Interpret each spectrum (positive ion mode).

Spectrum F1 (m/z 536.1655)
518.1570 | 81 <C19H28N5O10S+ (H2O lost)> / 500.1446 | 54 <C19H26N5O9S+ (2 H2O lost)>
390.0968 | 67 <C14H20N3O8S+> / 389.1129 | 52
387.1151 | 112 <C14H19N4O9+> / 372.0858 | 145 <C14H18N3O7S+>
371.1021 | 77 / 362.1023 | 43 <C13H20N3O7S+>
344.0916 | 129 <C13H18N3O6S+> / 342.0940 | 40 <C13H16N3O8+>
296.0879 | 55 <C12H14N3O6+> / 275.0699 | 447
262.1036 | 335 <C9H16N3O6+> / 257.0593 | 454
245.0771 | 192 <C9H13N2O6+> / 244.0932 | 131 <C9H14N3O5+>
241.0455 | 45 <C9H9N2O6+> / 238.0936 | 64 <C9H12N5O3+>
231.0616 | 191 <C8H11N2O6+> / 227.0661 | 92 <C9H11N2O5+>
203.0660 | 77 <C7H11N2O5+> / 185.0559 | 136 <C7H9N2O4+>
160.0428 | 208 <C6H10NO2S+> / 159.0588 | 51 <C6H11N2OS+>
147.0766 | 999 <C5H11N2O3+> / 133.0608 | 75 <C4H9N2O3+>
130.0500 | 468 <C5H8NO3+> / 129.1023 | 45 <C6H13N2O+>
104.0529 | 180 <C4H10NS+> / 101.0710 | 57 <C4H9N2O+>
Likely formula C19H29N5O11S ([M+H]+, ion C19H30N5O11S+). Estimated probability 0.98. Retention 0.7 min.

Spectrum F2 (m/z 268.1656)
268.1657 | 999 <precursor> / 250.1552 | 60 <C13H20N3O2+ (H2O lost)>
226.1552 | 508 <C11H20N3O2+ (C2H2O lost)> / 221.1287 | 48 <C12H17N2O2+ (CH5NO lost)>
210.1321 | 58 / 209.1286 | 908 <C11H17N2O2+ (C2H5NO lost)>
166.0864 | 50 <C9H12NO2+> / 125.0710 | 37 <C6H9N2O+>
Likely formula C13H21N3O3 ([M+H]+, ion C13H22N3O3+). Class: Carboxylic acids and derivatives. Estimated probability 0.93. Retention 1.1 min.
Possible structures for C13H21N3O3 [M+H]+ (probability): CC(=O)NCCCCC1NC(=O)C2CCCN2C1=O (in silico) (0.21); none of these (0.79)

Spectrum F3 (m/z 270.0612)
270.0612 | 98 <precursor> / 225.0591 | 63
224.0557 | 999 <C10H10NO5+ (CH2O2 lost)> / 196.0607 | 89 <C9H10NO4+ (C2H2O3 lost)>
113.9638 | 41 / 111.0680 | 136
Tentative composition C11H12NO7+. Another ion of the same compound would help confirm this. Estimated probability 0.68. Retention 0.6 min.

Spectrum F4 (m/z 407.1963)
407.1965 | 221 <precursor> / 390.1696 | 52 <C16H28N3O6S+ (NH3 lost)>
261.1271 | 104 <C11H21N2O3S+> / 260.1609 | 67 <C11H22N3O4+>
233.1321 | 184 <C10H21N2O2S+> / 216.1057 | 59 <C10H18NO2S+>
172.0970 | 65 <C8H14NO3+> / 147.0765 | 999 <C5H11N2O3+>
144.1021 | 104 <C7H14NO2+> / 130.0500 | 354 <C5H8NO3+>
Likely formula C16H30N4O6S ([M+H]+, ion C16H31N4O6S+). Estimated probability 0.97. Retention 1.2 min.

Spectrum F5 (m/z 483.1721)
420.1397 | 115 <C19H22N3O8+ (CH5NO2 lost)> / 403.1120 | 64
402.1308 | 64 <C19H20N3O7+ (CH7NO3 lost)> / 398.1929 | 41
375.1192 | 48 <C18H19N2O7+> / 338.0874 | 54 <C15H16NO8+>
337.1035 | 210 <C15H17N2O7+> / 310.0917 | 84 <C14H16NO7+>
309.1081 | 110 <C14H17N2O6+> / 297.0721 | 66 <C12H13N2O7+>
292.0818 | 48 <C14H14NO6+> / 291.0979 | 153 <C14H15N2O5+>
279.1345 | 67 <C14H19N2O4+> / 274.0710 | 40 <C14H12NO5+>
263.1035 | 50 <C13H15N2O4+> / 258.1089 | 578 <C10H16N3O5+>
252.0736 | 89 / 241.0822 | 567 <C10H13N2O5+>
240.0982 | 237 <C10H14N3O4+> / 238.0029 | 43
226.0714 | 364 <C10H12NO5+> / 224.1029 | 108 <C10H14N3O3+>
223.0715 | 77 <C10H11N2O4+> / 195.0767 | 50 <C9H11N2O3+>
182.0814 | 144 <C9H12NO3+> / 178.0979 | 63 <C9H12N3O+>
156.0772 | 45 <C6H10N3O2+> / 147.0766 | 999 <C5H11N2O3+>
147.0442 | 55 <C9H7O2+> / 130.0501 | 490 <C5H8NO3+>
129.1024 | 54 <C6H13N2O+> / 129.0659 | 157 <C5H9N2O2+>
110.0715 | 58 <C5H8N3+> / 107.0492 | 225 <C7H7O+>
102.0553 | 47 <C4H8NO2+> / 101.0712 | 72 <C4H9N2O+>
Likely formula C20H26N4O10 ([M+H]+, ion C20H27N4O10+). Class: Carboxylic acids and derivatives. Estimated probability 0.97. Retention 0.6 min.

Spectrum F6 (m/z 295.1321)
295.1320 | 530 <precursor> / 278.0664 | 52
277.1478 | 98 / 276.1445 | 340
259.1375 | 57 / 258.1339 | 181
250.1076 | 347 / 249.1263 | 153 <C10H21N2O3S+ (CH2O2 lost)>
248.1495 | 49 <C11H22NO5+ (HNS lost)> / 236.0922 | 76
232.1376 | 60 / 232.0992 | 68
231.1341 | 999 <C10H19N2O4+ (CH4OS lost)> / 230.1390 | 143 <C11H20NO4+ (H3NOS lost)>
211.0715 | 54 / 206.1025 | 64 <C8H16NO5+ (C3H7NS lost)>
196.0970 | 44 <C10H14NO3+ (CH9NO2S lost)> / 185.1286 | 163 <C9H17N2O2+>
182.0449 | 629 / 168.1021 | 248 <C9H14NO2+>
160.0970 | 69 <C7H14NO3+> / 154.0500 | 66 <C7H8NO3+>
144.1020 | 84 <C7H14NO2+> / 137.0458 | 50
136.0428 | 82 <C4H10NO2S+> / 132.1020 | 170 <C6H14NO2+>
106.0322 | 101 <C3H8NOS+>
Likely formula C11H22N2O5S ([M+H]+, ion C11H23N2O5S+). Class: Carboxylic acids and derivatives. Estimated probability 0.95. Retention 0.7 min.

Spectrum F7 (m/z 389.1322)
389.1324 | 999 <precursor> / 371.1458 | 25
371.1221 | 76 <C17H20N2NaO6+ (H2O lost)> / 353.1108 | 38
349.0647 | 19 / 345.1425 | 41 <C16H22N2NaO5+ (CO2 lost)>
339.1187 | 31 <C15H19N2O7+ (C2H3Na lost)> / 327.1333 | 40
321.1087 | 53 <C15H17N2O6+ (C2H5NaO lost)> / 309.1214 | 75 <C16H18N2NaO3+ (CH4O4 lost)>
299.1008 | 19 <C14H16N2NaO4+ (C3H6O3 lost)> / 291.1105 | 31
269.0899 | 204 <C13H14N2NaO3+> / 268.8908 | 23
267.0979 | 55 <C12H15N2O5+> / 258.0588 | 24 <C8H13NNaO7+>
256.0817 | 17 <C11H14NO6+> / 229.1188 | 19 <C10H17N2O4+>
227.0795 | 116 <C11H12N2NaO2+> / 225.1237 | 19 <C11H17N2O3+>
224.0551 | 19 <C10H10NO5+> / 215.1388 | 17 <C10H19N2O3+>
210.0530 | 74 <C11H9NNaO2+> / 202.0687 | 54 <C6H13NNaO5+>
201.1234 | 19 <C9H17N2O3+> / 201.0608 | 22
197.1286 | 27 <C10H17N2O2+> / 187.1079 | 31 <C8H15N2O3+>
182.0579 | 36 <C10H9NNaO+> / 148.0605 | 29 <C5H10NO4+>
147.0765 | 25 <C5H11N2O3+> / 143.0316 | 34 <C4H8NaO4+>
130.0499 | 19 <C5H8NO3+> / 129.1023 | 103 <C6H13N2O+>
128.1070 | 26 <C7H14NO+> / 116.0707 | 115 <C5H10NO2+>
Likely formula C17H22N2O7 ([M+Na]+, ion C17H22N2NaO7+). Estimated probability 0.98. Retention 0.9 min.

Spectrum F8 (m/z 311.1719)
311.1726 | 108 <precursor> / 293.1612 | 50 <C14H21N4O3+ (H2O lost)>
276.0903 | 57 / 266.1141 | 59
156.0771 | 999 <C6H10N3O2+> / 128.1071 | 82 <C7H14NO+>
110.0714 | 310 <C5H8N3+>
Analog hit: a known compound | CCCCC(=O)NC(Cc1c[nH]cn1)C(=O)O | [M+H]+ | delta +71.0371 | +C3H5NO. 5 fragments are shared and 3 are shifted. So [M+H]+ of C14H22N4O4. The link is tentative. Retention 0.7 min.

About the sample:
Organism or sample type: Tumebacillus sp. BK434
Acquired on: Q Exactive
Medium: R2A
Strain: Tumebacillus sp. BK434
Material: culture supernatant
Extract: methanol-water (1:1)
Method: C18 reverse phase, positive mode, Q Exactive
Title: Populus trees 153 microbial isolates
Repository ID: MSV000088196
